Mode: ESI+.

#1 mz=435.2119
69.0450 11
89.0598 4 C4H9O2+
95.0856 5 C7H11+
120.9660 5
146.9818 29 C2H5NaO4P+
155.0679 39 C6H12NaO3+
217.0232 5 C6H11NaO5P+
221.0556 8 C6H15NaO5P+
235.0342 23 C6H13NaO6P+
284.2945 10
285.2982 5
321.1437 12 C12H27NaO6P+
328.3213 6
335.1228 36 C12H25NaO7P+
395.2147 7
416.2761 5
417.2692 4
435.2125 100 C18H37NaO8P+ precursor
Call: C18H37NaO8P+; most likely C18H37O8P as [M+Na]+. No structure assigned. Class: Organic phosphoric acids and derivatives. Retention time: 2.4 min.
Structure candidates for C18H37O8P [M+Na]+, most likely first: bis(2-butoxyethyl) 2-(4-oxobutoxy)ethyl phosphate, CCCCOCCOP(=O)(OCCOCCCC)OCCOCCCC=O (0.39) | none of these (0.61)

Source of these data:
MS platform: Q Exactive
Method: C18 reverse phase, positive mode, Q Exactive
Run type: blank
Study: ONR Primary - plasma
Tags: sleep, GNPS, plasma, metabolomics
